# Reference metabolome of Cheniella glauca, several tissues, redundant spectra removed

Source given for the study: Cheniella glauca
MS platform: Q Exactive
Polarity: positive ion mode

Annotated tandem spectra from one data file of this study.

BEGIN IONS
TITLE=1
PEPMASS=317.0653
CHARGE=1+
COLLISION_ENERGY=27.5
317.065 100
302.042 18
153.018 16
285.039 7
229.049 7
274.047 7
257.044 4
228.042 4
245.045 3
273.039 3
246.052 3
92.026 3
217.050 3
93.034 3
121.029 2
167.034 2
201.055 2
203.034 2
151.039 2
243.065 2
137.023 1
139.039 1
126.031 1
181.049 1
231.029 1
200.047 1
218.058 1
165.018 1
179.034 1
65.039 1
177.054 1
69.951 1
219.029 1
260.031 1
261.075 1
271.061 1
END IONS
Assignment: Ion formula C16H13O7+; adduct and structure open. Likely class: Flavonoids.
Fragment ions: 65.039 = C5H5+; 92.026 = C6H4O+•; 93.034 = C6H5O+; 121.029 = C7H5O2+; 137.023 = C7H5O3+; 139.039 = C7H7O3+; 151.039 = C8H7O3+; 153.018 = C7H5O4+; 165.018 = C8H5O4+; 167.034 = C8H7O4+; 177.054 = C10H9O3+; 179.034 = C9H7O4+; 181.049 = C9H9O4+; 201.055 = C12H9O3+; 203.034 = C11H7O4+; 217.050 = C12H9O4+; 228.042 = C13H8O4+•; 229.049 = C13H9O4+ loss of C3H4O3; 231.029 = C12H7O5+ loss of C4H6O2; 243.065 = C14H11O4+ loss of C2H2O3; 245.045 = C13H9O5+ loss of C3H4O2; 246.052 = C13H10O5+•; 257.044 = C14H9O5+ loss of C2H4O2; 273.039 = C14H9O6+ loss of C2H4O; 274.047 = C14H10O6+•; 285.039 = C15H9O6+ loss of CH4O; 302.042 = C15H10O7+•; 317.065 = C16H13O7+ (precursor)

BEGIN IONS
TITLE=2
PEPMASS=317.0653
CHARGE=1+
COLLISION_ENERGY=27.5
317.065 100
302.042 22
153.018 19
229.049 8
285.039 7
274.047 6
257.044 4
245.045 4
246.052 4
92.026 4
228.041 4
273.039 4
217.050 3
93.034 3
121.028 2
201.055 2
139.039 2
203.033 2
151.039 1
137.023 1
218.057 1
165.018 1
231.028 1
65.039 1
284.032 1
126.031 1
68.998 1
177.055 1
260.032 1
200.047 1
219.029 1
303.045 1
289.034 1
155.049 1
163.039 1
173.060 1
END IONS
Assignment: Ion formula C16H13O7+; adduct and structure open. Likely class: Flavonoids.
Fragment ions: 65.039 = C5H5+; 92.026 = C6H4O+•; 93.034 = C6H5O+; 121.028 = C7H5O2+; 137.023 = C7H5O3+; 139.039 = C7H7O3+; 151.039 = C8H7O3+; 153.018 = C7H5O4+; 165.018 = C8H5O4+; 201.055 = C12H9O3+; 203.033 = C11H7O4+; 217.050 = C12H9O4+; 228.041 = C13H8O4+•; 229.049 = C13H9O4+ loss of C3H4O3; 231.028 = C12H7O5+ loss of C4H6O2; 245.045 = C13H9O5+ loss of C3H4O2; 246.052 = C13H10O5+•; 257.044 = C14H9O5+ loss of C2H4O2; 273.039 = C14H9O6+ loss of C2H4O; 274.047 = C14H10O6+•; 285.039 = C15H9O6+ loss of CH4O; 302.042 = C15H10O7+•; 317.065 = C16H13O7+ (precursor)

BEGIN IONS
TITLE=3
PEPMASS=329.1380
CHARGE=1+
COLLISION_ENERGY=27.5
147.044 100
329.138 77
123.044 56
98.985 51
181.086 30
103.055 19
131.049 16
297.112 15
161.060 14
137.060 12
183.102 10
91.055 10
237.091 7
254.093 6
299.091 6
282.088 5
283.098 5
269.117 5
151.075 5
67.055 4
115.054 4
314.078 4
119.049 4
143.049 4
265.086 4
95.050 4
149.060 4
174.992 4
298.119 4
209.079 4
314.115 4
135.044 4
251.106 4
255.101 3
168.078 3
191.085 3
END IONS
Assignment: Ion formula C19H21O5+; adduct and structure open.
Fragment ions: 67.055 = C5H7+; 91.055 = C7H7+; 95.050 = C6H7O+; 103.055 = C8H7+; 115.054 = C9H7+; 119.049 = C8H7O+; 123.044 = C7H7O2+; 131.049 = C9H7O+; 137.060 = C8H9O2+; 143.049 = C10H7O+; 147.044 = C9H7O2+; 149.060 = C9H9O2+; 151.075 = C9H11O2+; 161.060 = C10H9O2+; 181.086 = C10H13O3+; 183.102 = C10H15O3+; 237.091 = C16H13O2+ loss of C3H8O3; 265.086 = C17H13O3+ loss of C2H8O2; 269.117 = C17H17O3+ loss of C2H4O2; 283.098 = C17H15O4+ loss of C2H6O; 297.112 = C18H17O4+ loss of CH4O; 299.091 = C17H15O5+ loss of C2H6; 329.138 = C19H21O5+ (precursor)

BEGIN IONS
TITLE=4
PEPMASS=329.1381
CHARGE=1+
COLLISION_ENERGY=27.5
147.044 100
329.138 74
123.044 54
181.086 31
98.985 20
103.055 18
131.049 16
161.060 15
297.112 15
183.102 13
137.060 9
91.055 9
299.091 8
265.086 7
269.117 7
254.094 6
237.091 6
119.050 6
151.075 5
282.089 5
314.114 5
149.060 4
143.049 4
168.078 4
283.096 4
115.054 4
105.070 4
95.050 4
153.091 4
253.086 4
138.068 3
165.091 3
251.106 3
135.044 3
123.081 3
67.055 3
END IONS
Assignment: Ion formula C19H21O5+; adduct and structure open.
Fragment ions: 91.055 = C7H7+; 103.055 = C8H7+; 115.054 = C9H7+; 119.050 = C8H7O+; 123.044 = C7H7O2+; 131.049 = C9H7O+; 137.060 = C8H9O2+; 143.049 = C10H7O+; 147.044 = C9H7O2+; 149.060 = C9H9O2+; 151.075 = C9H11O2+; 161.060 = C10H9O2+; 181.086 = C10H13O3+; 183.102 = C10H15O3+; 237.091 = C16H13O2+ loss of C3H8O3; 265.086 = C17H13O3+ loss of C2H8O2; 269.117 = C17H17O3+ loss of C2H4O2; 283.096 = C17H15O4+ loss of C2H6O; 297.112 = C18H17O4+ loss of CH4O; 299.091 = C17H15O5+ loss of C2H6; 329.138 = C19H21O5+ (precursor)

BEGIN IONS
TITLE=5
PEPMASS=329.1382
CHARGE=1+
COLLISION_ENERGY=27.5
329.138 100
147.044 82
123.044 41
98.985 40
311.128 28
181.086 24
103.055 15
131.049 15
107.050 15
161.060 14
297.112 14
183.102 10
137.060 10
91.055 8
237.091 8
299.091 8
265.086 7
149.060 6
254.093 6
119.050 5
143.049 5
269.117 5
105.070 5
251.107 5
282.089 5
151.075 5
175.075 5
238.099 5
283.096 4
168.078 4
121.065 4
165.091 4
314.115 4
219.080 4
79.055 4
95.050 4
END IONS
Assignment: Ion formula C19H21O5+; adduct and structure open.
Fragment ions: 79.055 = C6H7+; 91.055 = C7H7+; 95.050 = C6H7O+; 103.055 = C8H7+; 105.070 = C8H9+; 107.050 = C7H7O+; 119.050 = C8H7O+; 121.065 = C8H9O+; 123.044 = C7H7O2+; 131.049 = C9H7O+; 137.060 = C8H9O2+; 143.049 = C10H7O+; 147.044 = C9H7O2+; 149.060 = C9H9O2+; 151.075 = C9H11O2+; 161.060 = C10H9O2+; 165.091 = C10H13O2+; 175.075 = C11H11O2+; 181.086 = C10H13O3+; 183.102 = C10H15O3+; 219.080 = C16H11O+; 237.091 = C16H13O2+ loss of C3H8O3; 251.107 = C17H15O2+ loss of C2H6O3; 265.086 = C17H13O3+ loss of C2H8O2; 269.117 = C17H17O3+ loss of C2H4O2; 283.096 = C17H15O4+ loss of C2H6O; 297.112 = C18H17O4+ loss of CH4O; 299.091 = C17H15O5+ loss of C2H6; 311.128 = C19H19O4+ loss of H2O; 329.138 = C19H21O5+ (precursor)

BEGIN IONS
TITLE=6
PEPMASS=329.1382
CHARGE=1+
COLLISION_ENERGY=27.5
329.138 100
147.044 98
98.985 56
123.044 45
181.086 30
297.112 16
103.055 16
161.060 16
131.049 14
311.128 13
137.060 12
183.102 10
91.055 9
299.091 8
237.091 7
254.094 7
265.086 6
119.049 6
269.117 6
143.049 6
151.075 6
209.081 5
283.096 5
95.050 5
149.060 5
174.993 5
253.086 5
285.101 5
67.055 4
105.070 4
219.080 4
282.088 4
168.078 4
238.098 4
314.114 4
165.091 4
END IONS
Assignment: Ion formula C19H21O5+; adduct and structure open.
Fragment ions: 67.055 = C5H7+; 91.055 = C7H7+; 95.050 = C6H7O+; 103.055 = C8H7+; 105.070 = C8H9+; 119.049 = C8H7O+; 123.044 = C7H7O2+; 131.049 = C9H7O+; 137.060 = C8H9O2+; 143.049 = C10H7O+; 147.044 = C9H7O2+; 149.060 = C9H9O2+; 151.075 = C9H11O2+; 161.060 = C10H9O2+; 165.091 = C10H13O2+; 181.086 = C10H13O3+; 183.102 = C10H15O3+; 209.081 = C11H13O4+; 219.080 = C16H11O+; 237.091 = C16H13O2+ loss of C3H8O3; 253.086 = C16H13O3+ loss of C3H8O2; 265.086 = C17H13O3+ loss of C2H8O2; 269.117 = C17H17O3+ loss of C2H4O2; 283.096 = C17H15O4+ loss of C2H6O; 297.112 = C18H17O4+ loss of CH4O; 299.091 = C17H15O5+ loss of C2H6; 311.128 = C19H19O4+ loss of H2O; 329.138 = C19H21O5+ (precursor)

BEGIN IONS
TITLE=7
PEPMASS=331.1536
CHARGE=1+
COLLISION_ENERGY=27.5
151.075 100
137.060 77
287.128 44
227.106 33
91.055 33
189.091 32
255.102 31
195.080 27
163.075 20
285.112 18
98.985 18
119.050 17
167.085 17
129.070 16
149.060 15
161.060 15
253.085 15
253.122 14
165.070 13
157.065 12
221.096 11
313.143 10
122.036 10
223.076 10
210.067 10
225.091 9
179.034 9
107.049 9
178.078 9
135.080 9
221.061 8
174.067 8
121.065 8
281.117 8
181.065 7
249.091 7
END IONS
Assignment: Ion formula C19H23O5+; adduct and structure open.
Fragment ions: 91.055 = C7H7+; 107.049 = C7H7O+; 119.050 = C8H7O+; 121.065 = C8H9O+; 122.036 = C7H6O2+•; 129.070 = C10H9+; 135.080 = C9H11O+; 137.060 = C8H9O2+; 149.060 = C9H9O2+; 151.075 = C9H11O2+; 157.065 = C11H9O+; 161.060 = C10H9O2+; 163.075 = C10H11O2+; 165.070 = C13H9+; 167.085 = C13H11+; 179.034 = C9H7O4+; 181.065 = C13H9O+; 189.091 = C12H13O2+; 195.080 = C14H11O+; 221.096 = C16H13O+; 225.091 = C15H13O2+; 227.106 = C15H15O2+; 249.091 = C17H13O2+ loss of C2H10O3; 253.085 = C16H13O3+ loss of C3H10O2; 253.122 = C17H17O2+ loss of C2H6O3; 255.102 = C16H15O3+ loss of C3H8O2; 281.117 = C18H17O3+ loss of CH6O2; 285.112 = C17H17O4+ loss of C2H6O; 287.128 = C17H19O4+ loss of C2H4O; 313.143 = C19H21O4+ loss of H2O

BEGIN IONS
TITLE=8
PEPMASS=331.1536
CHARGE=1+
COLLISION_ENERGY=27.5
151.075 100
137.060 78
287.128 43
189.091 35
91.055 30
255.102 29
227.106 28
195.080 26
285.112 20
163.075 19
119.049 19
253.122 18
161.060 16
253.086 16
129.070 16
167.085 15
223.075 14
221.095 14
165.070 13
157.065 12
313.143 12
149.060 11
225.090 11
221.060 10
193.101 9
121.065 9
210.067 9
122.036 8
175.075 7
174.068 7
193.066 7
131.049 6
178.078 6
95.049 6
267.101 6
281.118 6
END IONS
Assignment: Ion formula C19H23O5+; adduct and structure open.
Fragment ions: 91.055 = C7H7+; 95.049 = C6H7O+; 119.049 = C8H7O+; 121.065 = C8H9O+; 129.070 = C10H9+; 131.049 = C9H7O+; 137.060 = C8H9O2+; 149.060 = C9H9O2+; 151.075 = C9H11O2+; 157.065 = C11H9O+; 161.060 = C10H9O2+; 163.075 = C10H11O2+; 165.070 = C13H9+; 167.085 = C13H11+; 175.075 = C11H11O2+; 189.091 = C12H13O2+; 193.101 = C15H13+; 195.080 = C14H11O+; 221.095 = C16H13O+; 225.090 = C15H13O2+; 227.106 = C15H15O2+; 253.086 = C16H13O3+ loss of C3H10O2; 253.122 = C17H17O2+ loss of C2H6O3; 255.102 = C16H15O3+ loss of C3H8O2; 267.101 = C17H15O3+ loss of C2H8O2; 281.118 = C18H17O3+ loss of CH6O2; 285.112 = C17H17O4+ loss of C2H6O; 287.128 = C17H19O4+ loss of C2H4O; 313.143 = C19H21O4+ loss of H2O
